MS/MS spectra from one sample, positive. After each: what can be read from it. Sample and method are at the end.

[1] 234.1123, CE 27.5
70.0658   8% C4H8N+; 74.0607   8% C3H8NO+; 84.0813   4% C5H10N+; 86.0968   3%; 129.0701   3%; 143.0490   5% C10H7O+ (loss of C3H9NO2); 159.0440   6% C10H7O2+ (loss of C3H9NO); 161.0596   7% C10H9O2+ (loss of C3H7NO); 170.0963   15% C12H12N+ (loss of CH2O2 + H2O); 180.0809   4% C13H10N+ (loss of 3 H2O); 182.0596   3%; 183.0679   17% C12H9NO+•; 189.0544   9% C11H9O3+ (loss of C2H7N); 196.0750   4%; 198.0912   93% C13H12NO+ (loss of 2 H2O); 216.1017   12% C13H14NO2+ (loss of H2O); 217.1069   7%; 234.1122   100% precursor
-> Likely formula C13H15NO3 ([M+H]+, ion C13H16NO3+). Confidence 0.82.

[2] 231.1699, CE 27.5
55.0550   9% C4H7+; 69.0342   5% C4H5O+; 72.0814   100% C4H10N+; 81.0340   2%; 84.0813   3%; 85.0289   2%; 86.0969   4% C5H12N+; 132.1018   28% C6H14NO2+ (loss of C5H9NO); 171.1490   2%; 216.0414   4%; 231.1700   6% precursor
-> Likely formula C11H22N2O3 ([M+H]+, ion C11H23N2O3+). Likely class: Carboxylic acids and derivatives. Confidence 0.98.
Chance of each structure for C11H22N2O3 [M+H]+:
  8% Valylleucine, CC(C)CC(NC(=O)C(N)C(C)C)C(=O)O
  5% ValylIsoleucine, CCC(C)C(NC(=O)C(N)C(C)C)C(=O)O
  87% not listed

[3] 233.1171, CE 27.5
79.0548   12% C6H7+; 91.0547   10% C7H7+; 93.0704   9% C7H9+; 105.0702   20% C8H9+; 107.0495   16% C7H7O+; 117.0699   11% C9H9+; 119.0857   8% C9H11+; 121.0650   11% C8H9O+; 145.1011   52% C11H13+ (loss of C3H4O3); 159.0806   8% C11H11O+ (loss of C3H6O2); 159.1167   11%; 163.1116   76% C11H15O+ (loss of C3H2O2); 173.0961   100% C12H13O+ (loss of C2H4O2); 187.0753   15% C12H11O2+ (loss of C2H6O); 187.1115   18% C13H15O+ (loss of CH2O2); 215.0703   28%; 215.1058   17%; 233.1172   23% precursor
-> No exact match. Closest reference: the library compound, CCC=Cc1oc(O)c2c1CCC=C2 ([M+H]+ 191.1067), shifted by +42.0106 (+C2H2O). That gives C14H16O3 ([M+H]+). The link is tentative.

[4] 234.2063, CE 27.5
56.0503   8% C3H6N+; 57.0707   6% C4H9+; 58.0659   5% C3H8N+; 60.0451   1%; 71.0862   4% C5H11+; 74.0607   9% C3H8NO+; 86.0603   1%; 88.0762   23% C4H10NO+; 118.0863   5% C5H12NO2+; 122.0813   6% C4H12NO3+; 186.1850   44% C11H24NO+ (loss of CH4O2); 216.1965   1%; 217.1065   1%; 234.2060   100% precursor
-> The ion is C12H28NO3+. Likely class: Organonitrogen compounds. Confidence 0.99.

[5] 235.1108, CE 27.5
56.0502   60% C3H6N+; 57.0706   15% C4H9+; 61.0114   33% C2H5S+; 70.0658   24% C4H8N+; 72.0814   19% C4H10N+; 74.0606   16% C3H8NO+; 84.0812   15% C5H10N+; 86.0969   35% C5H12N+; 104.0531   100% C4H10NS+; 110.0715   12%; 120.0808   23% C8H10N+; 136.0754   11% C8H10NO+ (loss of CH9NO2S); 137.0232   14%; 164.0737   14% C6H14NO2S+ (loss of C3H5NO); 179.1063   10%; 187.1076   9% C8H15N2O3+ (loss of CH4S); 207.1123   8%; 235.1116   11% precursor
-> Likely formula C9H18N2O3S ([M+H]+, ion C9H19N2O3S+). Likely class: Carboxylic acids and derivatives. Confidence 0.99.

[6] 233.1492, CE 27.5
60.0451   46% C2H6NO+; 70.0295   3% C3H4NO+; 70.0658   2% C4H8N+; 72.0814   4% C4H10N+; 84.0813   4% C5H10N+; 86.0969   100% C5H12N+; 87.0559   4% C3H7N2O+; 91.0548   2% C7H7+; 120.0808   6% C8H10N+; 128.1068   2% C7H14NO+; 146.1173   73% C7H16NO2+ (loss of C3H5NO2); 173.1283   32% C8H17N2O2+ (loss of C2H4O2); 187.0748   3%; 201.1233   5% C9H17N2O3+ (loss of CH4O); 215.0699   7%; 215.1391   4% C10H19N2O3+ (loss of H2O); 233.1492   16% precursor
-> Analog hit: Serylleucine | CC(C)CC(NC(=O)C(N)CO)C(=O)O | [M+H]+ | delta +14.0157 | +CH2. Ion C10H21N2O4+, neutral C10H20N2O4. Probably one more CH2 (methylated form or homolog); the site is not known. Treat the relationship as a lead only. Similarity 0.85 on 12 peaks.

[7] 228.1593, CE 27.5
55.0550   2% C4H7+; 56.0503   2% C3H6N+; 70.0658   22% C4H8N+; 72.0815   9% C4H10N+; 82.0658   2% C5H8N+; 84.0449   4% C4H6NO+; 84.0813   13% C5H10N+; 86.0969   10% C5H12N+; 93.0703   2% C7H9+; 96.0812   3% C6H10N+; 110.0715   8%; 119.0191   5%; 129.1023   12%; 150.1275   7% C10H16N+ (loss of C2H6O3); 156.0766   4%; 168.1382   23% C10H18NO+ (loss of C2H4O2); 210.1486   29% C12H20NO2+ (loss of H2O); 228.1591   100% precursor
-> The ion is C12H22NO3+. Confidence 0.99.

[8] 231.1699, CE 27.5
55.0550   10% C4H7+; 72.0814   100% C4H10N+; 86.0969   6% C5H12N+; 132.1017   5% C6H14NO2+ (loss of C5H9NO); 231.1701   5% precursor
-> Likely formula C11H22N2O3 ([M+H]+, ion C11H23N2O3+). Likely class: Carboxylic acids and derivatives. Confidence 1.00.
Chance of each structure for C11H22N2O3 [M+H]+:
  8% Valylleucine, CC(C)CC(NC(=O)C(N)C(C)C)C(=O)O
  5% ValylIsoleucine, CCC(C)C(NC(=O)C(N)C(C)C)C(=O)O
  87% not listed

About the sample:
Organism listed for the study: Carica papaya
Acquired on: Q Exactive
Study: Reference metabolome of Carica papaya, several tissues, redundant spectra removed
